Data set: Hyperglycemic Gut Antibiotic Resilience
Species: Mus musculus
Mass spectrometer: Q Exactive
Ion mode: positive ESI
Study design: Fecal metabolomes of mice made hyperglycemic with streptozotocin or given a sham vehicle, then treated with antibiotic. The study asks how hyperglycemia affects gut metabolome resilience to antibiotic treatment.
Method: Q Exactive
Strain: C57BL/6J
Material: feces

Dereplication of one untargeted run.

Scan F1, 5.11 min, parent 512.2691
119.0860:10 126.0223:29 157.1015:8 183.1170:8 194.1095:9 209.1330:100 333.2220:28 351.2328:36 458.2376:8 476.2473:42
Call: Ion formula C26H42NO7S+; adduct and structure open. Likely class: Steroids and steroid derivatives. (p = 0.99).
Peak assignments: 476.2473 = C26H38NO5S+ loss of 2 H2O; 458.2376 = C26H36NO4S+ loss of 3 H2O; 351.2328 = C24H31O2+; 333.2220 = C24H29O+; 209.1330 = C16H17+; 183.1170 = C14H15+; 157.1015 = C12H13+; 126.0223 = C2H8NO3S+; 119.0860 = C9H11+

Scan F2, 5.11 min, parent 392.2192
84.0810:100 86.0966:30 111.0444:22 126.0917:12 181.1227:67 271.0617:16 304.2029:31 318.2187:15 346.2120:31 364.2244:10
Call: Ion formula C20H30N3O5+; adduct and structure open. Likely class: Carboxylic acids and derivatives. (p = 0.90).
Peak assignments: 364.2244 = C19H30N3O4+ loss of CO; 346.2120 = C19H28N3O3+ loss of CH2O2; 318.2187 = C18H28N3O2+ loss of C2H2O3; 304.2029 = C17H26N3O2+ loss of C3H4O3; 181.1227 = C11H17O2+; 126.0917 = C7H12NO+; 111.0444 = C6H7O2+; 86.0966 = C5H12N+; 84.0810 = C5H10N+

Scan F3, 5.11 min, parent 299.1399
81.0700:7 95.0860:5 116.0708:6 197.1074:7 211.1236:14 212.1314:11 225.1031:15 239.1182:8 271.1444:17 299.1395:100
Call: Ion C17H19N2O3+, likely [M+H]+ of C17H18N2O3; structure open. (p = 0.91).
Peak assignments: 299.1395 = precursor; 271.1444 = C16H19N2O2+ loss of CO; 239.1182 = C15H15N2O+ loss of C2H4O2; 225.1031 = C14H13N2O+ loss of C3H6O2; 212.1314 = C14H16N2+•; 211.1236 = C14H15N2+ loss of C3H4O3; 197.1074 = C13H13N2+; 116.0708 = C5H10NO2+; 95.0860 = C7H11+; 81.0700 = C6H9+

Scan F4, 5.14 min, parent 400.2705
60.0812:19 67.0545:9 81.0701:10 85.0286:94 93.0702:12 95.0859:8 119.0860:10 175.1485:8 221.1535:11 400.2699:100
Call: [M+H]+ of CAR 14:2;O2, C21H37NO6 (rule-based lipid annotation).
Peak assignments: 400.2699 = precursor; 221.1535 = C14H21O2+; 175.1485 = C13H19+; 119.0860 = C9H11+; 95.0859 = C7H11+; 93.0702 = C7H9+; 85.0286 = C4H5O2+; 81.0701 = C6H9+; 67.0545 = C5H7+; 60.0812 = C3H10N+

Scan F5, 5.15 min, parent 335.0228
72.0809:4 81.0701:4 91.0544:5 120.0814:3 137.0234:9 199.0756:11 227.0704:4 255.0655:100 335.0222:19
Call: Ion C15H11O7S+, likely [M+H]+ of C15H10O7S; structure open. Likely class: Isoflavonoids. (p = 0.96).
Peak assignments: 335.0222 = precursor; 255.0655 = C15H11O4+ loss of SO3; 227.0704 = C14H11O3+; 199.0756 = C13H11O2+; 137.0234 = C7H5O3+; 91.0544 = C7H7+
Chance of each structure for C15H10O7S [M+H]+: [3-(4-hydroxyphenyl)-4-oxochromen-7-yl] hydrogen sulfate, O=c1c(-c2ccc(O)cc2)coc2cc(OS(=O)(=O)O)ccc12 (0.19); Daidzein 4'-sulfate, O=c1c(-c2ccc(OS(=O)(=O)O)cc2)coc2cc(O)ccc12 (0.12); something else (0.69)

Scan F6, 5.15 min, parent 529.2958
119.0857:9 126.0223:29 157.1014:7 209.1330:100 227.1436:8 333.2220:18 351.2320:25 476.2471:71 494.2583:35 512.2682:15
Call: Ion C26H45N2O7S+, likely [M+NH4]+ of C26H41NO7S; structure open. Likely class: Steroids and steroid derivatives. (p = 0.95).
Peak assignments: 512.2682 = C26H42NO7S+ loss of NH3; 494.2583 = C26H40NO6S+ loss of H2O + NH3; 476.2471 = C26H38NO5S+ loss of 2 H2O + NH3; 227.1436 = C16H19O+; 157.1014 = C12H13+; 126.0223 = C2H8NO3S+; 119.0857 = C9H11+
Chance of each structure for C26H41NO7S [M+NH4]+: CC(CCC(=O)NCCS(=O)(=O)O)C1CCC2C3C(=O)CC4CC(=O)CCC4(C)C3CC(O)C12C (in silico) (0.13); something else (0.87)

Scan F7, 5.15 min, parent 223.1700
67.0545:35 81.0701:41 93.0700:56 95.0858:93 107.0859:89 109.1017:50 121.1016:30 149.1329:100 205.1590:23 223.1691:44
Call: Ion formula C14H23O2+; adduct and structure open. (p = 1.00).
Peak assignments: 223.1691 = precursor; 205.1590 = C14H21O+ loss of H2O; 149.1329 = C11H17+ loss of C3H6O2; 121.1016 = C9H13+; 109.1017 = C8H13+; 107.0859 = C8H11+; 95.0858 = C7H11+; 93.0700 = C7H9+; 81.0701 = C6H9+; 67.0545 = C5H7+

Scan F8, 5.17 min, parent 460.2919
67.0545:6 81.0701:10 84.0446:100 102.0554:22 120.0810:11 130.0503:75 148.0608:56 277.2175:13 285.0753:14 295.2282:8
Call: Ion C23H42NO8+, likely [M+H]+ of C23H41NO8; structure open. Likely class: Carboxylic acids and derivatives. (p = 0.92).
Peak assignments: 295.2282 = C18H31O3+; 277.2175 = C18H29O2+; 148.0608 = C5H10NO4+; 130.0503 = C5H8NO3+; 120.0810 = C8H10N+; 102.0554 = C4H8NO2+; 84.0446 = C4H6NO+; 81.0701 = C6H9+; 67.0545 = C5H7+

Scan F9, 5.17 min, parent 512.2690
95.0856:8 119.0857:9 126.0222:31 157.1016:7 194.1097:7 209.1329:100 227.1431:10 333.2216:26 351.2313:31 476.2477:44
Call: Ion formula C26H42NO7S+; adduct and structure open. Likely class: Steroids and steroid derivatives. (p = 0.99).
Peak assignments: 476.2477 = C26H38NO5S+ loss of 2 H2O; 351.2313 = C24H31O2+; 333.2216 = C24H29O+; 227.1431 = C16H19O+; 209.1329 = C16H17+; 157.1016 = C12H13+; 126.0222 = C2H8NO3S+; 119.0857 = C9H11+; 95.0856 = C7H11+

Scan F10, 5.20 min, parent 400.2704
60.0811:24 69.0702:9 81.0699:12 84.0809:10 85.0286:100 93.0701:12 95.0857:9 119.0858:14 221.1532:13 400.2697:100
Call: Level 3: CAR 14:2;O2 | C21H37NO6 | [M+H]+. Only the carbons, unsaturation and extra oxygens of the chain are known.
Peak assignments: 400.2697 = precursor; 221.1532 = C14H21O2+; 119.0858 = C9H11+; 95.0857 = C7H11+; 93.0701 = C7H9+; 85.0286 = C4H5O2+; 84.0809 = C5H10N+; 81.0699 = C6H9+; 69.0702 = C5H9+; 60.0811 = C3H10N+

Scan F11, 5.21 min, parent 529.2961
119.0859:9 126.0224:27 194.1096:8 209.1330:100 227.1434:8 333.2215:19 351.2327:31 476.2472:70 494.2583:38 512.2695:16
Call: Ion C26H45N2O7S+, likely [M+NH4]+ of C26H41NO7S; structure open. Likely class: Steroids and steroid derivatives. (p = 0.94).
Peak assignments: 512.2695 = C26H42NO7S+ loss of NH3; 494.2583 = C26H40NO6S+ loss of H2O + NH3; 476.2472 = C26H38NO5S+ loss of 2 H2O + NH3; 227.1434 = C16H19O+; 126.0224 = C2H8NO3S+; 119.0859 = C9H11+
Chance of each structure for C26H41NO7S [M+NH4]+: CC(CCC(=O)NCCS(=O)(=O)O)C1CCC2C3C(=O)CC4CC(=O)CCC4(C)C3CC(O)C12C (in silico) (0.13); something else (0.87)

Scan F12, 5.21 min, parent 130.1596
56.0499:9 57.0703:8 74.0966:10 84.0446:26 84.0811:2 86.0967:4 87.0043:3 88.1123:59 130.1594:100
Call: Ion formula C8H20N+; adduct and structure open. Likely class: Organonitrogen compounds. Possibly formed in the source. (p = 1.00).
Peak assignments: 130.1594 = precursor; 88.1123 = C5H14N+ loss of C3H6; 86.0967 = C5H12N+ loss of C3H8; 74.0966 = C4H12N+ loss of C4H8; 57.0703 = C4H9+ loss of C4H11N

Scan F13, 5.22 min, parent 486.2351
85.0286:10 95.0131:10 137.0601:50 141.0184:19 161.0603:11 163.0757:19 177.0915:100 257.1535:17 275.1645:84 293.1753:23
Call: Ion C23H36NO10+, likely [M+NH4]+ of C23H32O10; structure open. (p = 0.97).
Peak assignments: 293.1753 = C17H25O4+; 275.1645 = C17H23O3+; 257.1535 = C17H21O2+; 177.0915 = C11H13O2+; 163.0757 = C10H11O2+; 161.0603 = C10H9O2+; 141.0184 = C6H5O4+; 137.0601 = C8H9O2+; 95.0131 = C5H3O2+; 85.0286 = C4H5O2+

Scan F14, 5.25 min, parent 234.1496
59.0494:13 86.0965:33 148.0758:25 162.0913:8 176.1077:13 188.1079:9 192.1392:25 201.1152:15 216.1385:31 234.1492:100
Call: Ion formula C14H20NO2+; adduct and structure open. (p = 0.93).
Peak assignments: 234.1492 = precursor; 216.1385 = C14H18NO+ loss of H2O; 201.1152 = C13H15NO+•; 192.1392 = C12H18NO+ loss of C2H2O; 188.1079 = C12H14NO+ loss of C2H6O; 176.1077 = C11H14NO+ loss of C3H6O; 162.0913 = C10H12NO+ loss of C4H8O; 148.0758 = C9H10NO+ loss of C5H10O; 86.0965 = C5H12N+; 59.0494 = C3H7O+

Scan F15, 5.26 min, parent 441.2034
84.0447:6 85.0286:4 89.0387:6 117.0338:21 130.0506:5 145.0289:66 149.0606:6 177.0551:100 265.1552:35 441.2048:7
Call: Tentative: Diferuloyl putrescine (C24H28N2O6, [M+H]+), c1c(C=CC(=O)NCCCCNC(=O)C=Cc2ccc(O)c(OC)c2)ccc(O)c1OC, or a close isomer. Compound class: Benzenoids > Phenols.
Peak assignments: 441.2048 = precursor; 265.1552 = C14H21N2O3+; 177.0551 = C10H9O3+; 149.0606 = C9H9O2+; 145.0289 = C9H5O2+; 117.0338 = C8H5O+

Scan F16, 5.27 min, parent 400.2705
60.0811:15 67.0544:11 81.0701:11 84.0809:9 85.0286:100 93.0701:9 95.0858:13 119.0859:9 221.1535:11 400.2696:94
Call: [M+H]+ of CAR 14:2;O2, C21H37NO6 (rule-based lipid annotation). The places of the oxygens and of any double bond are not determined.
Peak assignments: 400.2696 = precursor; 221.1535 = C14H21O2+; 119.0859 = C9H11+; 95.0858 = C7H11+; 93.0701 = C7H9+; 85.0286 = C4H5O2+; 84.0809 = C5H10N+; 81.0701 = C6H9+; 67.0544 = C5H7+; 60.0811 = C3H10N+

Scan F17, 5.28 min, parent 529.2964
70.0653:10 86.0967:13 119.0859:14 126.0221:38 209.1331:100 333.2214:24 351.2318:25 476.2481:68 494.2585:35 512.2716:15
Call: Ion C26H45N2O7S+, likely [M+NH4]+ of C26H41NO7S; structure open. Likely class: Steroids and steroid derivatives. (p = 0.97).
Peak assignments: 494.2585 = C26H40NO6S+ loss of H2O + NH3; 476.2481 = C26H38NO5S+ loss of 2 H2O + NH3; 126.0221 = C2H8NO3S+; 119.0859 = C9H11+; 86.0967 = C5H12N+; 70.0653 = C4H8N+
Chance of each structure for C26H41NO7S [M+NH4]+: CC(CCC(=O)NCCS(=O)(=O)O)C1CCC2C3C(O)CC4=CC(=O)CCC4(C)C3CC(O)C12C (in silico) (0.12); something else (0.88)

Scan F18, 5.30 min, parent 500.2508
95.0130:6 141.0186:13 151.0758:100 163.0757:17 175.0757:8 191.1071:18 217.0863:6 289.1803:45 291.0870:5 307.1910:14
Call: Ion C24H38NO10+, likely [M+NH4]+ of C24H34O10; structure open. (p = 0.97).
Peak assignments: 307.1910 = C18H27O4+; 289.1803 = C18H25O3+; 217.0863 = C13H13O3+; 191.1071 = C12H15O2+; 175.0757 = C11H11O2+; 163.0757 = C10H11O2+; 151.0758 = C9H11O2+; 141.0186 = C6H5O4+; 95.0130 = C5H3O2+

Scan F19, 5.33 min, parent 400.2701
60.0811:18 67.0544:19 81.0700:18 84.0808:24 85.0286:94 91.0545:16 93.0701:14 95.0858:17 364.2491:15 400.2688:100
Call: Level 3: CAR 14:2;O2 | C21H37NO6 | [M+H]+.
Peak assignments: 400.2688 = precursor; 364.2491 = C21H34NO4+ loss of 2 H2O; 95.0858 = C7H11+; 93.0701 = C7H9+; 91.0545 = C7H7+; 85.0286 = C4H5O2+; 84.0808 = C5H10N+; 81.0700 = C6H9+; 67.0544 = C5H7+; 60.0811 = C3H10N+

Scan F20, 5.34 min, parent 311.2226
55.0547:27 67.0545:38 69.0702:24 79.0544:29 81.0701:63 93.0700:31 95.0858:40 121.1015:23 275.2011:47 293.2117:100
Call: Ion formula C18H31O4+; adduct and structure open. Likely class: Fatty Acyls. (p = 1.00).
Peak assignments: 293.2117 = C18H29O3+ loss of H2O; 275.2011 = C18H27O2+ loss of 2 H2O; 121.1015 = C9H13+; 95.0858 = C7H11+; 93.0700 = C7H9+; 81.0701 = C6H9+; 79.0544 = C6H7+; 69.0702 = C5H9+; 67.0545 = C5H7+; 55.0547 = C4H7+

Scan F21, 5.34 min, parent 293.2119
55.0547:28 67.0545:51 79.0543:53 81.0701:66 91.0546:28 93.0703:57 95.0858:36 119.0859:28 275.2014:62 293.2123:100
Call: Ion formula C18H29O3+; adduct and structure open. Likely class: Fatty Acyls. (p = 1.00).
Peak assignments: 293.2123 = precursor; 275.2014 = C18H27O2+ loss of H2O; 119.0859 = C9H11+; 95.0858 = C7H11+; 93.0703 = C7H9+; 91.0546 = C7H7+; 81.0701 = C6H9+; 79.0543 = C6H7+; 67.0545 = C5H7+; 55.0547 = C4H7+

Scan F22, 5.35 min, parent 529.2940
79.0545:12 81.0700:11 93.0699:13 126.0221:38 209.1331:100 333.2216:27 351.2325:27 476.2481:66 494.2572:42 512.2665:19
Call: Ion C26H45N2O7S+, likely [M+NH4]+ of C26H41NO7S; structure open. Likely class: Steroids and steroid derivatives. (p = 0.96).
Peak assignments: 494.2572 = C26H40NO6S+ loss of H2O + NH3; 476.2481 = C26H38NO5S+ loss of 2 H2O + NH3; 126.0221 = C2H8NO3S+; 93.0699 = C7H9+; 81.0700 = C6H9+; 79.0545 = C6H7+
Chance of each structure for C26H41NO7S [M+NH4]+: CC(CCC(=O)NCCS(=O)(=O)O)C1CCC2C3C(O)CC4=CC(=O)CCC4(C)C3CC(O)C12C (in silico) (0.12); something else (0.88)

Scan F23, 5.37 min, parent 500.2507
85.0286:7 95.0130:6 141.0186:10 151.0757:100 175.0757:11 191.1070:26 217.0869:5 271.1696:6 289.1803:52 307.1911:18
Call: Ion C24H38NO10+, likely [M+NH4]+ of C24H34O10; structure open. (p = 0.98).
Peak assignments: 307.1911 = C18H27O4+; 289.1803 = C18H25O3+; 271.1696 = C18H23O2+; 217.0869 = C13H13O3+; 191.1070 = C12H15O2+; 175.0757 = C11H11O2+; 151.0757 = C9H11O2+; 141.0186 = C6H5O4+; 95.0130 = C5H3O2+; 85.0286 = C4H5O2+

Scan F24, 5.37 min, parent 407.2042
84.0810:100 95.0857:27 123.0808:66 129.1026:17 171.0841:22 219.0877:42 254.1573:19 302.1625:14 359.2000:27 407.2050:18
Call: Ion C18H35N2O4S2+, likely [M+H]+ of C18H34N2O4S2; structure open. Likely class: Carboxylic acids and derivatives. (p = 0.93).
Peak assignments: 407.2050 = precursor; 359.2000 = C17H31N2O4S+ loss of CH4S; 302.1625 = C15H28NOS2+; 254.1573 = C14H24NOS+; 219.0877 = C10H19OS2+; 171.0841 = C9H15OS+; 129.1026 = C6H13N2O+; 123.0808 = C8H11O+; 95.0857 = C7H11+; 84.0810 = C5H10N+
Chance of each structure for C18H34N2O4S2 [M+H]+: CSCCC(CCCCC(=O)NCCCCC(NC(C)=O)C(=O)O)SC (in silico) (0.12); something else (0.88)

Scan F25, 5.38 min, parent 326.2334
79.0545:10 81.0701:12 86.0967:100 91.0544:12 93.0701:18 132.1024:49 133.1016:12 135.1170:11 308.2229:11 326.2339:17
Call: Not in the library, but it fragments like JA-L-Ile (CCC=CCC1C(=O)CCC1CC(=O)NC(C(=O)O)C(C)CC) offset by +2.0157 = +H2. That gives C18H31NO4 ([M+H]+). The formula is firmer than the structure.
Peak assignments: 326.2339 = precursor; 308.2229 = C18H30NO3+ loss of H2O; 135.1170 = C10H15+; 133.1016 = C10H13+; 132.1024 = C6H14NO2+; 93.0701 = C7H9+; 91.0544 = C7H7+; 86.0967 = C5H12N+; 81.0701 = C6H9+; 79.0545 = C6H7+

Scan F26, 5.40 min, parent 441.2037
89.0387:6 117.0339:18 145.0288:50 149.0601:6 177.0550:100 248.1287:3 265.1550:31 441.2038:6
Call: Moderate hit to Diferuloyl putrescine, COc1cc(C=CC(=O)NCCCCNC(=O)C=Cc2ccc(O)c(OC)c2)ccc1O; C24H28N2O6 as [M+H]+. The formula is firmer than the structure. Class: Benzenoids > Phenols.
Peak assignments: 441.2038 = precursor; 265.1550 = C14H21N2O3+; 248.1287 = C14H18NO3+; 177.0550 = C10H9O3+; 149.0601 = C9H9O2+; 145.0288 = C9H5O2+; 117.0339 = C8H5O+

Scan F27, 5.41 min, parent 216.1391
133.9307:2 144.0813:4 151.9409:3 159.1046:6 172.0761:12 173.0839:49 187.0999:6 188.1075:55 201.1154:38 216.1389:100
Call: Ion formula C14H18NO+; adduct and structure open. (p = 1.00).
Peak assignments: 216.1389 = precursor; 201.1154 = C13H15NO+•; 188.1075 = C12H14NO+ loss of C2H4; 187.0999 = C12H13NO+•; 173.0839 = C11H11NO+•; 172.0761 = C11H10NO+ loss of C3H8; 159.1046 = C11H13N+•; 144.0813 = C10H10N+ loss of C4H8O

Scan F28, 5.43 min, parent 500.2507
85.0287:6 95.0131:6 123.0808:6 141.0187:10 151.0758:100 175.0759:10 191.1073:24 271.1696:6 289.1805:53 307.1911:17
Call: Ion C24H38NO10+, likely [M+NH4]+ of C24H34O10; structure open. (p = 0.98).
Peak assignments: 307.1911 = C18H27O4+; 289.1805 = C18H25O3+; 271.1696 = C18H23O2+; 191.1073 = C12H15O2+; 175.0759 = C11H11O2+; 151.0758 = C9H11O2+; 141.0187 = C6H5O4+; 123.0808 = C8H11O+; 95.0131 = C5H3O2+; 85.0287 = C4H5O2+

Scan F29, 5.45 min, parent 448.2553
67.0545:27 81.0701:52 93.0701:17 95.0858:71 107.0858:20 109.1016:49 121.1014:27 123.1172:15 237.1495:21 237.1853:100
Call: Ion C21H38NO9+, likely [M+NH4]+ of C21H34O9; structure open. (p = 0.96).
Peak assignments: 237.1853 = C15H25O2+; 237.1495 = C14H21O3+; 123.1172 = C9H15+; 121.1014 = C9H13+; 109.1016 = C8H13+; 107.0858 = C8H11+; 95.0858 = C7H11+; 93.0701 = C7H9+; 81.0701 = C6H9+; 67.0545 = C5H7+

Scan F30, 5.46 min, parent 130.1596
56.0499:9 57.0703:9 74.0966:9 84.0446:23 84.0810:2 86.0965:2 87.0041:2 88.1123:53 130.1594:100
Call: Ion formula C8H20N+; adduct and structure open. Likely class: Organonitrogen compounds. (p = 1.00).
Peak assignments: 130.1594 = precursor; 88.1123 = C5H14N+ loss of C3H6; 86.0965 = C5H12N+ loss of C3H8; 74.0966 = C4H12N+ loss of C4H8; 57.0703 = C4H9+ loss of C4H11N

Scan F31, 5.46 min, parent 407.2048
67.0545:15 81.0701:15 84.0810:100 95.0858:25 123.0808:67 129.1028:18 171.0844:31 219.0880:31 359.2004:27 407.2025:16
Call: Ion C18H35N2O4S2+, likely [M+H]+ of C18H34N2O4S2; structure open. Likely class: Carboxylic acids and derivatives. (p = 0.92).
Peak assignments: 407.2025 = precursor; 359.2004 = C17H31N2O4S+ loss of CH4S; 219.0880 = C10H19OS2+; 171.0844 = C9H15OS+; 129.1028 = C6H13N2O+; 123.0808 = C8H11O+; 95.0858 = C7H11+; 84.0810 = C5H10N+; 81.0701 = C6H9+; 67.0545 = C5H7+
Chance of each structure for C18H34N2O4S2 [M+H]+: CSCCC(CCCCC(=O)NCCCCC(NC(C)=O)C(=O)O)SC (in silico) (0.12); something else (0.88)

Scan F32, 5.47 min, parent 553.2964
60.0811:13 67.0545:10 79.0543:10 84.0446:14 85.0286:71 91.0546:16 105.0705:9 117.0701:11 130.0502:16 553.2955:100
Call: Ion formula C26H46N2NaO7S+; adduct and structure open. This ion alone may not settle the call. (p = 0.91).
Peak assignments: 553.2955 = precursor; 130.0502 = C5H8NO3+; 117.0701 = C9H9+; 105.0705 = C8H9+; 91.0546 = C7H7+; 85.0286 = C4H5O2+; 84.0446 = C4H6NO+; 79.0543 = C6H7+; 67.0545 = C5H7+; 60.0811 = C3H10N+

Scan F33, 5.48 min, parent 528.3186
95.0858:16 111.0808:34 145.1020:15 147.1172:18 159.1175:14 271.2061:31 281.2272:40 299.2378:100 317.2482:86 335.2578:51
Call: Ion C27H46NO9+, likely [M+NH4]+ of C27H42O9; structure open. Likely class: Steroids and steroid derivatives. (p = 0.98).
Peak assignments: 335.2578 = C21H35O3+; 317.2482 = C21H33O2+; 299.2378 = C21H31O+; 281.2272 = C21H29+; 271.2061 = C19H27O+; 159.1175 = C12H15+; 147.1172 = C11H15+; 145.1020 = C11H13+; 111.0808 = C7H11O+; 95.0858 = C7H11+
Chance of each structure for C27H42O9 [M+NH4]+: 17alpha-hydroxypregnanolone glucuronide, CC(=O)C1(O)CCC2C3CCC4CC(OC5OC(C(=O)O)C(O)C(O)C5O)CCC4(C)C3CCC21C (0.10); something else (0.90)

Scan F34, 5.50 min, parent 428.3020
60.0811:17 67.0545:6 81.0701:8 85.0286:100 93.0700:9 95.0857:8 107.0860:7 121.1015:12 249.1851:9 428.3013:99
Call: Lipid: CAR 16:2;O2 (C23H41NO6, [M+H]+).
Peak assignments: 428.3013 = precursor; 249.1851 = C16H25O2+; 121.1015 = C9H13+; 107.0860 = C8H11+; 95.0857 = C7H11+; 93.0700 = C7H9+; 85.0286 = C4H5O2+; 81.0701 = C6H9+; 67.0545 = C5H7+; 60.0811 = C3H10N+

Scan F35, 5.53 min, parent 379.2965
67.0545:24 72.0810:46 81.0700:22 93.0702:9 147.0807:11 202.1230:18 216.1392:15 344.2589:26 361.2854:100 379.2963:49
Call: Ion C22H39N2O3+, likely [M+H]+ of C22H38N2O3; structure open. (p = 0.72).
Peak assignments: 379.2963 = precursor; 361.2854 = C22H37N2O2+ loss of H2O; 344.2589 = C22H34NO2+ loss of H2O + NH3; 202.1230 = C13H16NO+; 147.0807 = C10H11O+; 93.0702 = C7H9+; 81.0700 = C6H9+; 72.0810 = C4H10N+; 67.0545 = C5H7+

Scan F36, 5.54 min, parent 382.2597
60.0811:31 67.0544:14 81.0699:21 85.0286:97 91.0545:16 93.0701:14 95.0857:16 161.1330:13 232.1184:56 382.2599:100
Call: Fragments are those of a acylcarnitine. Mass fits CAR 14:3;O, C21H35NO5, as [M+H]+.
Peak assignments: 382.2599 = precursor; 232.1184 = C10H18NO5+; 161.1330 = C12H17+; 95.0857 = C7H11+; 93.0701 = C7H9+; 91.0545 = C7H7+; 85.0286 = C4H5O2+; 81.0699 = C6H9+; 67.0544 = C5H7+; 60.0811 = C3H10N+

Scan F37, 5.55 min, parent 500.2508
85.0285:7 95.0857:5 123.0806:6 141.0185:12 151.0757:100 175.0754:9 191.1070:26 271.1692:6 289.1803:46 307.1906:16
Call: Ion C24H38NO10+, likely [M+NH4]+ of C24H34O10; structure open. (p = 0.97).
Peak assignments: 307.1906 = C18H27O4+; 289.1803 = C18H25O3+; 271.1692 = C18H23O2+; 191.1070 = C12H15O2+; 175.0754 = C11H11O2+; 151.0757 = C9H11O2+; 141.0185 = C6H5O4+; 123.0806 = C8H11O+; 95.0857 = C7H11+; 85.0285 = C4H5O2+

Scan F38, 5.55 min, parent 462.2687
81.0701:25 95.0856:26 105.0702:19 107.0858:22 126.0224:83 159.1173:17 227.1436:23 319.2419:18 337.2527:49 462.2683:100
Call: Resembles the [M+H-2H2O]+ spectrum of (((7a,12b)-7,12-dihydroxy-24-oxocholan-24-yl)amino)ethanesulfonic acid (CC(CCC(=O)NCCS(=O)(=O)O)C1CCC2C3C(O)CC4CCCCC4(C)C3CC(O)C12C, m/z 464.2829); the precursor differs by -H2. That gives C26H40NO4S+. The scaffold is a hypothesis.
Peak assignments: 462.2683 = precursor; 337.2527 = C24H33O+; 319.2419 = C24H31+; 227.1436 = C16H19O+; 159.1173 = C12H15+; 126.0224 = C2H8NO3S+; 107.0858 = C8H11+; 105.0702 = C8H9+; 95.0856 = C7H11+; 81.0701 = C6H9+
